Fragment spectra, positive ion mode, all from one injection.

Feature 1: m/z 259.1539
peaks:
  69.070: 13  # C5H9+ (loss of C8H14O5)
  79.054: 5  # C6H7+ (loss of C7H16O5)
  81.070: 37  # C6H9+ (loss of C7H14O5)
  83.049: 5  # C5H7O+ (loss of C8H16O4)
  85.065: 5  # C5H9O+ (loss of C8H14O4)
  93.070: 4
  109.065: 50  # C7H9O+ (loss of C6H14O4)
  111.044: 22  # C6H7O2+ (loss of C7H16O3)
  127.075: 20  # C7H11O2+ (loss of C6H12O3)
  137.060: 79  # C8H9O2+ (loss of C5H14O3)
  155.070: 24  # C8H11O3+ (loss of C5H12O2)
  173.081: 100  # C8H13O4+ (loss of C5H10O)
  241.143: 20  # C13H21O4+ (loss of H2O)
  259.154: 5  # C13H23O5+ (precursor)
Interpretation: The ion is C13H23O5+. (p = 0.99). Eluted at 263 s.

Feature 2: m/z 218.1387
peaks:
  83.049: 5  # C5H7O+ (loss of C5H13NO3)
  91.054: 14  # C7H7+ (loss of C3H13NO4)
  93.070: 8  # C7H9+ (loss of C3H11NO4)
  95.085: 25  # C7H11+ (loss of C3H9NO4)
  109.101: 7  # C8H13+ (loss of C2H7NO4)
  119.085: 49  # C9H11+ (loss of CH9NO4)
  137.096: 51  # C9H13O+ (loss of CH7NO3)
  153.936: 15
  155.070: 6  # C8H11O3+ (loss of C2H9NO)
  156.073: 8
  171.948: 5
  176.972: 10
  194.981: 6
  201.112: 100  # C10H17O4+ (loss of NH3)
Interpretation: The ion is C10H20NO4+. (p = 1.00). Eluted at 264 s.

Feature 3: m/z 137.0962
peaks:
  55.018: 17  # C3H3O+ (loss of C6H10)
  67.054: 44  # C5H7+ (loss of C4H6O)
  79.054: 17  # C6H7+ (loss of C3H6O)
  81.070: 32  # C6H9+ (loss of C3H4O)
  91.068: 7
  93.070: 57  # C7H9+ (loss of C2H4O)
  95.049: 9  # C6H7O+ (loss of C3H6)
  95.060: 6
  95.085: 30  # C7H11+ (loss of C2H2O)
  109.065: 31  # C7H9O+ (loss of C2H4)
  109.101: 23  # C8H13+ (loss of CO)
  110.060: 8
  119.085: 45  # C9H11+ (loss of H2O)
  137.096: 100  # C9H13O+ (precursor)
Interpretation: The ion is C9H13O+. (p = 1.00) Co-elutes with scan 2, which gives this ion as a fragment: possibly formed in the source. Eluted at 264 s.

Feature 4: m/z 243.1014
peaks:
  55.018: 4
  67.054: 6
  79.054: 9  # C6H7+ (loss of C9H8O3)
  81.070: 5
  90.125: 5
  93.070: 6
  95.049: 9  # C6H7O+ from *c1ccc(O)cc1
  105.070: 39  # C8H9+ (loss of C7H6O3)
  107.049: 66  # C7H7O+ hydroxybenzyl
  121.064: 8  # C8H9O+ (loss of C7H6O2)
  123.044: 100  # C7H7O2+ (loss of C8H8O)
  133.065: 96  # C9H9O+ (loss of C6H6O2)
  243.101: 18  # C15H15O3+ (precursor)
Interpretation: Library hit: Equol; C15H14O3; [M+H]+; Oc1ccc(C2COc3cc(O)ccc3C2)cc1. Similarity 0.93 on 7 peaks. Eluted at 265 s.

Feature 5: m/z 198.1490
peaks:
  55.054: 12  # C4H7+ (loss of C7H13NO2)
  58.065: 9  # C3H8N+ (loss of C8H12O2)
  67.054: 15  # C5H7+ (loss of C6H13NO2)
  72.044: 24  # C3H6NO+ (loss of C8H14O)
  79.054: 44  # C6H7+ (loss of C5H13NO2)
  81.070: 13  # C6H9+ (loss of C5H11NO2)
  82.065: 12  # C5H8N+ (loss of C6H12O2)
  107.085: 29  # C8H11+ (loss of C3H9NO2)
  124.112: 100  # C8H14N+ (loss of C3H6O2)
  133.974: 10
  144.966: 11
  170.117: 85  # C9H16NO2+ (loss of C2H4)
  170.154: 18  # C10H20NO+ (loss of CO)
  198.149: 68  # C11H20NO2+ (precursor)
Interpretation: The ion is C11H20NO2+. (p = 0.96). Eluted at 270 s.

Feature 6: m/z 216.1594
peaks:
  55.055: 4  # C4H7+ (loss of C7H15NO3)
  57.070: 5  # C4H9+ (loss of C7H13NO3)
  72.044: 18  # C3H6NO+ (loss of C8H16O2)
  79.054: 6  # C6H7+ (loss of C5H15NO3)
  83.085: 3
  107.085: 11  # C8H11+ (loss of C3H11NO3)
  124.112: 27  # C8H14N+ (loss of C3H8O3)
  125.096: 4  # C8H13O+ (loss of C3H9NO2)
  135.080: 3
  151.940: 8
  170.117: 33  # C9H16NO2+ (loss of C2H6O)
  170.154: 4
  198.149: 100  # C11H20NO2+ (loss of H2O)
Interpretation: C11H22NO3+; most likely C11H21NO3 as [M+H]+. No structure assigned. (p = 0.94). Eluted at 270 s.
Possible structures for C11H21NO3 [M+H]+ (probability): CN(C)C(=O)CCCCCCCC(=O)O (in silico): 0.22 | none of these: 0.78

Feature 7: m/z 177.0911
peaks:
  55.935: 17
  68.063: 7
  91.065: 13
  93.070: 16  # C7H9+ (loss of C4H4O2)
  105.070: 11  # C8H9+ (loss of C3H4O2)
  107.086: 18  # C8H11+ (loss of C3H2O2)
  117.070: 69  # C9H9+ (loss of C2H4O2)
  128.951: 16
  131.085: 100  # C10H11+ (loss of CH2O2)
  135.081: 35  # C9H11O+ (loss of C2H2O)
  146.962: 11
  149.023: 13
  149.096: 48  # C10H13O+ (loss of CO)
  177.090: 37  # C11H13O2+ (precursor)
Interpretation: The ion is C11H13O2+. (p = 1.00). Eluted at 271 s.

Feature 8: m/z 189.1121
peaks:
  55.018: 5  # C3H3O+ (loss of C6H14O3)
  55.054: 82  # C4H7+ (loss of C5H10O4)
  67.054: 8  # C5H7+ (loss of C4H10O4)
  69.034: 8  # C4H5O+ (loss of C5H12O3)
  69.070: 8  # C5H9+ (loss of C4H8O4)
  79.054: 15  # C6H7+ (loss of C3H10O4)
  81.070: 11  # C6H9+ (loss of C3H8O4)
  83.085: 47  # C6H11+ (loss of C3H6O4)
  93.070: 5  # C7H9+ (loss of C2H8O4)
  97.101: 100  # C7H13+ (loss of C2H4O4)
  107.085: 23  # C8H11+ (loss of CH6O4)
  125.096: 83  # C8H13O+ (loss of CH2O2 + H2O)
  143.107: 5  # C8H15O2+ (loss of CH2O2)
  189.112: 41  # C9H17O4+ (precursor)
Interpretation: C9H17O4+; most likely C9H16O4 as [M+H]+. No structure assigned. Likely class: Fatty Acyls. (p = 0.97). Eluted at 272 s.
Possible structures for C9H16O4 [M+H]+ (probability): Azelaic acid, O=C(O)CCCCCCCC(=O)O: 0.25 | 3-ethylheptanedioic acid, CCC(CCCC(=O)O)CC(=O)O: 0.03 | 3,4-dimethylheptanedioic acid, CC(CCC(=O)O)C(C)CC(=O)O: 0.03 | none of these: 0.69

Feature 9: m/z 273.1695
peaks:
  67.054: 4  # C5H7+
  69.070: 7  # C5H9+
  79.054: 13  # C6H7+ (loss of C8H18O5)
  81.070: 15  # C6H9+ (loss of C8H16O5)
  95.085: 41  # C7H11+ (loss of C7H14O5)
  97.065: 4
  105.070: 14  # C8H9+ (loss of C6H16O5)
  123.080: 100  # C8H11O+ (loss of C6H14O4)
  141.091: 9  # C8H13O2+ (loss of C6H12O3)
  151.075: 45
  169.086: 33  # C9H13O3+ (loss of C5H12O2)
  187.096: 45  # C9H15O4+ (loss of C5H10O)
  255.159: 10  # C14H23O4+ (loss of H2O)
  273.169: 6  # C14H25O5+ (precursor)
Interpretation: The ion is C14H25O5+. (p = 0.99). Eluted at 273 s.

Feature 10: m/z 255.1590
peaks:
  67.054: 15  # C5H7+ (loss of C9H16O4)
  69.070: 26  # C5H9+ (loss of C9H14O4)
  79.054: 16  # C6H7+ (loss of C8H16O4)
  81.070: 19  # C6H9+ (loss of C8H14O4)
  95.085: 48  # C7H11+ (loss of C7H12O4)
  105.070: 25  # C8H9+ (loss of C6H14O4)
  123.080: 100  # C8H11O+ (loss of C6H12O3)
  133.101: 21  # C10H13+ (loss of C4H10O4)
  151.075: 48  # C9H11O2+ (loss of C5H12O2)
  151.111: 14  # C10H15O+ (loss of C4H8O3)
  169.086: 28  # C9H13O3+ (loss of C5H10O)
  187.096: 25  # C9H15O4+ (loss of C5H8)
  237.148: 15  # C14H21O3+ (loss of H2O)
  255.159: 94  # C14H23O4+ (precursor)
Interpretation: The ion is C14H23O4+. (p = 0.99). Eluted at 273 s.

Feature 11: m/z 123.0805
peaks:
  55.018: 2  # C3H3O+ (loss of C5H8)
  55.054: 3  # C4H7+ (loss of C4H4O)
  67.054: 25  # C5H7+ (loss of C3H4O)
  79.054: 22  # C6H7+ (loss of C2H4O)
  81.070: 14  # C6H9+ (loss of C2H2O)
  93.070: 6  # C7H9+ (loss of CH2O)
  95.049: 6  # C6H7O+ (loss of C2H4)
  95.085: 39  # C7H11+ (loss of CO)
  105.070: 6  # C8H9+ (loss of H2O)
  123.080: 100  # C8H11O+ (precursor)
Interpretation: The ion is C8H11O+. (p = 1.00) Co-elutes with scan 9, which gives this ion as a fragment: possibly formed in the source. Eluted at 273 s.

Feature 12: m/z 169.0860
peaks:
  55.018: 6  # C3H3O+ (loss of C6H10O2)
  67.054: 11  # C5H7+ (loss of C4H6O3)
  79.054: 22  # C6H7+ (loss of C3H6O3)
  81.070: 13  # C6H9+ (loss of C3H4O3)
  95.085: 60  # C7H11+ (loss of C2H2O3)
  97.065: 24  # C6H9O+ (loss of C3H4O2)
  105.070: 12  # C8H9+ (loss of CH2O2 + H2O)
  109.065: 3
  113.060: 8  # C6H9O2+ (loss of C3H4O)
  123.080: 100  # C8H11O+ (loss of CH2O2)
  125.060: 38  # C7H9O2+ (loss of C2H4O)
  143.070: 10  # C7H11O3+ (loss of C2H2)
  151.075: 20  # C9H11O2+ (loss of H2O)
  169.086: 46  # C9H13O3+ (precursor)
Interpretation: The ion is C9H13O3+. (p = 0.99) May be an in-source fragment of scan 9. Eluted at 273 s.

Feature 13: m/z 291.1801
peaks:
  67.054: 4
  69.070: 5  # C5H9+
  79.054: 11  # C6H7+
  81.070: 16  # C6H9+
  95.085: 44  # C7H11+ (loss of C7H16O6)
  97.065: 4
  105.070: 13  # C8H9+ (loss of C6H18O6)
  123.080: 100  # C8H11O+ (loss of C6H16O5)
  141.091: 11  # C8H13O2+ (loss of C6H14O4)
  151.075: 49  # C9H11O2+ (loss of C5H16O4)
  169.086: 43
  187.096: 78  # C9H15O4+ (loss of C5H12O2)
  255.158: 8  # C14H23O4+ (loss of 2 H2O)
  273.169: 4
Interpretation: C14H27O6+; most likely C14H26O6 as [M+H]+. No structure assigned. (p = 0.99). Eluted at 273 s.

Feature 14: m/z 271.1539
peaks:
  67.054: 15  # C5H7+
  69.070: 32  # C5H9+
  79.054: 34  # C6H7+ (loss of C8H16O5)
  85.028: 60  # C4H5O2+ (loss of C10H18O3)
  93.070: 38  # C7H9+ (loss of C7H14O5)
  101.023: 30  # C4H5O3+ (loss of C10H18O2)
  107.049: 22  # C7H7O+ (loss of C7H16O4)
  121.065: 88  # C8H9O+ (loss of C6H14O4)
  139.075: 26  # C8H11O2+ (loss of C6H12O3)
  149.060: 32  # C9H9O2+ (loss of C5H14O3)
  167.070: 28  # C9H11O3+ (loss of C5H12O2)
  185.081: 100  # C9H13O4+ (loss of C5H10O)
  253.143: 47  # C14H21O4+ (loss of H2O)
  271.154: 49  # C14H23O5+ (precursor)
Interpretation: Tentative composition C14H23O5+. (p = 0.89). Eluted at 274 s.

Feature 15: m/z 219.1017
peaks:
  79.054: 24  # C6H7+ (loss of C7H8O3)
  93.070: 17  # C7H9+ (loss of C6H6O3)
  95.049: 16  # C6H7O+ (loss of C7H8O2)
  131.085: 19  # C10H11+ (loss of C3H4O3)
  137.060: 18  # C8H9O2+ (loss of C5H6O)
  141.055: 32  # C7H9O3+ (loss of C6H6)
  145.101: 16  # C11H13+ (loss of C2H2O3)
  149.096: 36  # C10H13O+ (loss of C3H2O2)
  155.086: 22  # C12H11+ (loss of CH2O2 + H2O)
  173.096: 29  # C12H13O+ (loss of CH2O2)
  177.091: 21  # C11H13O2+ (loss of C2H2O)
  183.080: 22  # C13H11O+ (loss of 2 H2O)
  201.091: 67  # C13H13O2+ (loss of H2O)
  219.101: 100  # C13H15O3+ (precursor)
Interpretation: The ion is C13H15O3+. (p = 0.99). Eluted at 276 s.

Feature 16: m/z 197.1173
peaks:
  55.054: 22  # C4H7+ (loss of C7H10O3)
  67.054: 41  # C5H7+ (loss of C6H10O3)
  81.070: 18  # C6H9+ (loss of C5H8O3)
  83.049: 24  # C5H7O+ (loss of C6H10O2)
  93.070: 17  # C7H9+ (loss of C4H8O3)
  95.049: 21  # C6H7O+ (loss of C5H10O2)
  105.070: 37  # C8H9+ (loss of C3H8O3)
  111.044: 28  # C6H7O2+ (loss of C5H10O)
  133.101: 100  # C10H13+ (loss of CH2O2 + H2O)
  135.080: 23  # C9H11O+ (loss of C2H6O2)
  151.112: 49  # C10H15O+ (loss of CH2O2)
  161.096: 43  # C11H13O+ (loss of 2 H2O)
  179.106: 45  # C11H15O2+ (loss of H2O)
  197.117: 26  # C11H17O3+ (precursor)
Interpretation: The ion is C11H17O3+. (p = 0.99). Eluted at 277 s.

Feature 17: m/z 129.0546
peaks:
  55.054: 100  # C4H7+ (loss of C2H2O3)
  59.049: 20  # C3H7O+ (loss of C3H2O2)
  69.070: 3
  83.049: 47  # C5H7O+ (loss of CH2O2)
  83.085: 5
  84.081: 5
  101.060: 25  # C5H9O2+ (loss of CO)
  111.044: 8  # C6H7O2+ (loss of H2O)
  129.055: 6  # C6H9O3+ (precursor)
Interpretation: The ion is C6H9O3+. Likely class: Lactones. Possibly formed in the source. (p = 1.00). Eluted at 277 s.

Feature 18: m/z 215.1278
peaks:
  55.054: 56  # C4H7+ (loss of C7H12O4)
  69.070: 61  # C5H9+ (loss of C6H10O4)
  83.049: 26  # C5H7O+ (loss of C6H12O3)
  83.085: 88  # C6H11+ (loss of C5H8O4)
  101.060: 48  # C5H9O2+ (loss of C6H10O2)
  111.044: 46  # C6H7O2+ (loss of C5H12O2)
  111.080: 30  # C7H11O+ (loss of C4H8O3)
  129.055: 35  # C6H9O3+ (loss of C5H10O)
  133.101: 18  # C10H13+ (loss of CH6O4)
  147.065: 14  # C6H11O4+ (loss of C5H8)
  151.112: 15  # C10H15O+ (loss of CH2O2 + H2O)
  157.086: 15  # C8H13O3+ (loss of C3H6O)
  175.096: 24  # C8H15O4+ (loss of C3H4)
  215.128: 100  # C11H19O4+ (precursor)
Interpretation: Tentative composition C11H19O4+. (p = 0.87). Eluted at 278 s.

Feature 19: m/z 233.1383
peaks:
  55.054: 65  # C4H7+ (loss of C7H14O5)
  59.049: 10  # C3H7O+ (loss of C8H14O4)
  69.070: 35  # C5H9+ (loss of C6H12O5)
  83.049: 38  # C5H7O+ (loss of C6H14O4)
  83.085: 46  # C6H11+ (loss of C5H10O5)
  87.080: 8  # C5H11O+ (loss of C6H10O4)
  101.060: 100  # C5H9O2+ (loss of C6H12O3)
  111.044: 84  # C6H7O2+ (loss of C5H14O3)
  111.080: 16  # C7H11O+ (loss of C4H10O4)
  129.054: 78  # C6H9O3+ (loss of C5H12O2)
  147.065: 54  # C6H11O4+ (loss of C5H10O)
  157.086: 8  # C8H13O3+ (loss of C3H8O2)
  175.096: 22  # C8H15O4+ (loss of C3H6O)
  215.128: 69  # C11H19O4+ (loss of H2O)
Interpretation: C11H21O5+; most likely C11H20O5 as [M+H]+. No structure assigned. Likely class: Hydroxy acids and derivatives. (p = 0.98). Eluted at 278 s.
Possible structures for C11H20O5 [M+H]+ (probability): neopentyl glycol adipate, CC(C)(CO)COC(=O)CCCCC(=O)O: 0.50 | 6-(3-hydroxypentoxy)-6-oxohexanoic acid, CCC(O)CCOC(=O)CCCCC(=O)O: 0.04 | none of these: 0.46

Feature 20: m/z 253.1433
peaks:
  67.054: 8  # C5H7+ (loss of C9H14O4)
  79.054: 11  # C6H7+ (loss of C8H14O4)
  95.049: 9  # C6H7O+ (loss of C8H14O3)
  95.086: 8  # C7H11+ (loss of C7H10O4)
  105.070: 8  # C8H9+ (loss of C6H12O4)
  117.070: 13  # C9H9+ (loss of C5H12O4)
  119.085: 8  # C9H11+ (loss of C5H10O4)
  123.080: 9  # C8H11O+ (loss of C6H10O3)
  171.116: 13  # C13H15+ (loss of CH6O4)
  189.127: 21  # C13H17O+ (loss of CH2O2 + H2O)
  199.111: 12  # C14H15O+ (loss of 3 H2O)
  217.122: 24  # C14H17O2+ (loss of 2 H2O)
  235.133: 100  # C14H19O3+ (loss of H2O)
  253.143: 13  # C14H21O4+ (precursor)
Interpretation: The ion is C14H21O4+. (p = 1.00). Eluted at 280 s.

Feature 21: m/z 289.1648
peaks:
  55.018: 13  # C3H3O+
  67.054: 16  # C5H7+
  79.054: 20  # C6H7+
  85.028: 27  # C4H5O2+
  93.070: 37  # C7H9+ (loss of C7H16O6)
  101.023: 46  # C4H5O3+ (loss of C10H20O3)
  107.049: 18  # C7H7O+ (loss of C7H18O5)
  121.065: 69  # C8H9O+ (loss of C6H16O5)
  139.075: 26  # C8H11O2+ (loss of C6H14O4)
  149.060: 26  # C9H9O2+ (loss of C5H16O4)
  167.070: 37
  185.081: 100  # C9H13O4+ (loss of C5H12O2)
  253.143: 40  # C14H21O4+ (loss of 2 H2O)
  271.153: 13  # C14H23O5+ (loss of H2O)
Interpretation: C14H25O6+; most likely C14H24O6 as [M+H]+. No structure assigned. (p = 0.73). Eluted at 282 s.

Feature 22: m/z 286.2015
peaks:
  55.054: 7  # C4H7+
  58.065: 24  # C3H8N+
  60.081: 9  # C3H10N+
  67.054: 3
  85.028: 100  # C4H5O2+
  97.101: 3
  140.143: 6  # C9H18N+ (loss of C6H10O4)
  181.191: 4
  227.127: 9  # C12H19O4+ (loss of C3H9N)
  286.201: 45  # C15H28NO4+ (precursor)
Interpretation: CAR 8:1, C15H27NO4, [M+H]+; acylcarnitine by its class-specific fragments. Eluted at 283 s.

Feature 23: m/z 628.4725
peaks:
  58.065: 15  # C3H8N+
  70.065: 12
  72.081: 50  # C4H10N+ from *CCCCN
  84.081: 27  # C5H10N+
  86.096: 15
  93.070: 6  # C7H9+
  112.112: 63  # C7H14N+
  129.138: 13  # C7H17N2+ from *CCCNCCCCN
  442.404: 22  # C30H52NO+ (loss of C4H14N2O4S)
  459.430: 17  # C30H55N2O+ (loss of C4H11NO4S)
  513.479: 7  # C31H65N2OS+ (loss of C3HNO4)
  530.505: 100  # C34H64N3O+ (loss of H2O4S)
  548.518: 6
  628.470: 40  # C34H66N3O5S+ (precursor)
Interpretation: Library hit: Squalamine; C34H65N3O5S; [M+H]+; CC(C)C(CCC(C)C1CCC2C3C(O)CC4CC(NCCCNCCCCN)CCC4(C)C3CCC12C)OS(=O)(=O)O. Eluted at 285 s.

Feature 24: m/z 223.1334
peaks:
  81.070: 11  # C6H9+ (loss of C7H10O3)
  93.070: 14  # C7H9+ (loss of C6H10O3)
  107.085: 6  # C8H11+ (loss of C5H8O3)
  109.065: 16  # C7H9O+ (loss of C6H10O2)
  121.101: 24  # C9H13+ (loss of C4H6O3)
  127.075: 17  # C7H11O2+ (loss of C6H8O)
  135.117: 6  # C10H15+ (loss of C3H4O3)
  137.060: 17  # C8H9O2+ (loss of C5H10O)
  145.101: 8  # C11H13+ (loss of C2H6O3)
  159.116: 5  # C12H15+ (loss of CH2O2 + H2O)
  163.112: 100  # C11H15O+ (loss of C2H4O2)
  181.122: 45  # C11H17O2+ (loss of C2H2O)
  205.122: 63  # C13H17O2+ (loss of H2O)
  223.133: 28  # C13H19O3+ (precursor)
Interpretation: C13H19O3+; most likely C13H18O3 as [M+H]+. No structure assigned. (p = 0.91). Eluted at 286 s.

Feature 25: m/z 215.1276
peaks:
  55.054: 53  # C4H7+ (loss of C7H12O4)
  57.070: 4  # C4H9+ (loss of C7H10O4)
  59.049: 8  # C3H7O+ (loss of C8H12O3)
  67.054: 4  # C5H7+ (loss of C6H12O4)
  69.070: 79  # C5H9+ (loss of C6H10O4)
  83.049: 41  # C5H7O+ (loss of C6H12O3)
  83.085: 12  # C6H11+ (loss of C5H8O4)
  101.060: 63  # C5H9O2+ (loss of C6H10O2)
  111.044: 56  # C6H7O2+ (loss of C5H12O2)
  111.081: 4  # C7H11O+ (loss of C4H8O3)
  129.055: 48  # C6H9O3+ (loss of C5H10O)
  147.065: 21  # C6H11O4+ (loss of C5H8)
  175.096: 4  # C8H15O4+ (loss of C3H4)
  215.128: 100  # C11H19O4+ (precursor)
Interpretation: Tentative composition C11H19O4+. (p = 0.87). Eluted at 314 s.

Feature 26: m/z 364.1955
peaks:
  55.054: 8  # C4H7+
  58.065: 5
  69.070: 18  # C5H9+
  83.049: 9  # C5H7O+
  83.085: 7  # C6H11+
  87.044: 15  # C4H7O2+
  91.063: 8
  101.060: 22  # C5H9O2+
  111.044: 25  # C6H7O2+
  115.039: 12  # C5H7O3+
  129.054: 17  # C6H9O3+
  147.065: 8  # C6H11O4+
  201.112: 19  # C10H17O4+ (loss of C6H13NO4)
  215.128: 100  # C11H19O4+ (loss of C5H11NO4)
Interpretation: C16H30NO8+; most likely C16H26O8 as [M+NH4]+. No structure assigned. Likely class: Carboxylic acids and derivatives. (p = 0.98). Eluted at 314 s.

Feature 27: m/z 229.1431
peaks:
  55.054: 68  # C4H7+ (loss of C8H14O4)
  67.054: 14  # C5H7+ (loss of C7H14O4)
  69.033: 8  # C4H5O+ (loss of C8H16O3)
  69.070: 11  # C5H9+ (loss of C7H12O4)
  79.054: 15  # C6H7+ (loss of C6H14O4)
  81.070: 16  # C6H9+ (loss of C6H12O4)
  83.085: 48  # C6H11+ (loss of C6H10O4)
  97.101: 92  # C7H13+ (loss of C5H8O4)
  107.086: 23  # C8H11+ (loss of C4H10O4)
  125.096: 78  # C8H13O+ (loss of C4H8O3)
  171.101: 6  # C9H15O3+ (loss of C3H6O)
  189.112: 41
  211.132: 5
  229.143: 100  # C12H21O4+ (precursor)
Interpretation: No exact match. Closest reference: Azelaic acid, O=C(O)CCCCCCCC(=O)O ([M+H-H2O]+ 171.1016), shifted by +58.0419 (+C3H6O). That gives C12H21O4+. The scaffold is a hypothesis. Eluted at 331 s.

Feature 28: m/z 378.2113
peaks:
  55.054: 14  # C4H7+
  67.054: 4
  69.070: 8  # C5H9+
  83.085: 17  # C6H11+
  87.044: 19  # C4H7O2+
  97.101: 24  # C7H13+
  107.086: 7  # C8H11+
  115.039: 10  # C5H7O3+
  125.096: 26  # C8H13O+
  173.080: 27  # C8H13O4+
  175.096: 4  # C8H15O4+
  189.112: 14  # C9H17O4+ (loss of C8H15NO4)
  229.143: 100  # C12H21O4+ (loss of C5H11NO4)
  243.159: 16  # C13H23O4+ (loss of C4H9NO4)
Interpretation: C17H32NO8+; most likely C17H28O8 as [M+NH4]+. No structure assigned. (p = 0.93). Eluted at 331 s.
Possible structures for C17H28O8 [M+NH4]+ (probability): O=C(O)CCCCCCCC(=O)OCCCOC(=O)CCCC(=O)O (in silico): 0.11 | none of these: 0.89

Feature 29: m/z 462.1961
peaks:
  139.039: 5  # C7H7O3+
  153.055: 7  # C8H9O3+
  209.117: 100  # C12H17O3+
  251.127: 50  # C14H19O4+
  269.137: 13  # C14H21O5+ (loss of C6H11NO6)
Interpretation: C20H32NO11+; most likely C20H28O11 as [M+NH4]+. No structure assigned. (p = 0.97). Eluted at 341 s.

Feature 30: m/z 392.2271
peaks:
  55.054: 8  # C4H7+
  69.070: 34  # C5H9+
  83.085: 35  # C6H11+
  87.044: 12  # C4H7O2+
  111.080: 10  # C7H11O+
  115.039: 9  # C5H7O3+
  125.096: 4  # C8H13O+
  149.023: 6  # C8H5O3+
  157.086: 6  # C8H13O3+
  175.096: 25  # C8H15O4+
  187.096: 6  # C9H15O4+
  201.112: 8  # C10H17O4+ (loss of C8H17NO4)
  229.143: 21  # C12H21O4+ (loss of C6H13NO4)
  243.159: 100  # C13H23O4+ (loss of C5H11NO4)
Interpretation: C18H34NO8+; most likely C18H30O8 as [M+NH4]+. No structure assigned. (p = 0.94). Eluted at 342 s.
Possible structures for C18H30O8 [M+NH4]+ (probability): 6-[6-(5-carboxypentanoyloxy)hexoxy]-6-oxohexanoic acid, O=C(O)CCCCC(=O)OCCCCCCOC(=O)CCCCC(=O)O: 0.16 | O=C(O)CCCCCCCC(=O)OCCCOC(=O)CCCCC(=O)O (in silico): 0.11 | none of these: 0.73

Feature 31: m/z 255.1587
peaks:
  67.054: 16  # C5H7+ (loss of C9H16O4)
  69.070: 12  # C5H9+ (loss of C9H14O4)
  79.054: 10  # C6H7+ (loss of C8H16O4)
  81.070: 13  # C6H9+ (loss of C8H14O4)
  93.070: 20  # C7H9+ (loss of C7H14O4)
  95.085: 24  # C7H11+ (loss of C7H12O4)
  107.085: 28  # C8H11+ (loss of C6H12O4)
  121.101: 16  # C9H13+ (loss of C5H10O4)
  123.080: 13  # C8H11O+ (loss of C6H12O3)
  153.091: 12  # C9H13O2+ (loss of C5H10O2)
  209.153: 39  # C13H21O2+ (loss of CH2O2)
  219.137: 19  # C14H19O2+ (loss of 2 H2O)
  237.148: 14  # C14H21O3+ (loss of H2O)
  255.158: 100  # C14H23O4+ (precursor)
Interpretation: C14H23O4+; most likely C14H22O4 as [M+H]+. No structure assigned. (p = 0.86). Eluted at 344 s.

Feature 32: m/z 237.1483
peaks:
  67.054: 39  # C5H7+ (loss of C9H14O3)
  69.070: 39  # C5H9+ (loss of C9H12O3)
  79.054: 34  # C6H7+ (loss of C8H14O3)
  81.070: 28  # C6H9+ (loss of C8H12O3)
  93.070: 61  # C7H9+ (loss of C7H12O3)
  95.085: 65  # C7H11+ (loss of C7H10O3)
  107.085: 79  # C8H11+ (loss of C6H10O3)
  109.101: 25  # C8H13+ (loss of C6H8O3)
  121.101: 25  # C9H13+ (loss of C5H8O3)
  153.091: 39  # C9H13O2+ (loss of C5H8O)
  191.143: 27  # C13H19O+ (loss of CH2O2)
  209.153: 100  # C13H21O2+ (loss of CO)
  219.138: 71  # C14H19O2+ (loss of H2O)
  237.147: 46  # C14H21O3+ (precursor)
Interpretation: The ion is C14H21O3+. (p = 0.99). Eluted at 345 s.

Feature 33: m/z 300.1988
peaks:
  55.054: 20  # C4H7+
  67.054: 32  # C5H7+
  69.070: 29  # C5H9+
  79.054: 68  # C6H7+
  81.070: 44  # C6H9+
  93.070: 95  # C7H9+
  95.085: 28  # C7H11+
  107.085: 50  # C8H11+ (loss of C8H19NO2S)
  121.101: 36  # C9H13+ (loss of C7H17NO2S)
  161.132: 15  # C12H17+ (loss of C4H13NO2S)
  163.148: 100  # C12H19+ (loss of C4H11NO2S)
  205.158: 19  # C14H21O+ (loss of C2H9NOS)
  223.170: 15  # C14H23O2+ (loss of C2H7NS)
  283.172: 73  # C16H27O2S+ (loss of NH3)
Interpretation: The ion is C16H30NO2S+. (p = 0.93). Eluted at 348 s.

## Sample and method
Species: Mus musculus
Acquired on: Q Exactive
Sample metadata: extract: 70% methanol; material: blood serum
Title: BAAT knockout mouse metabolome
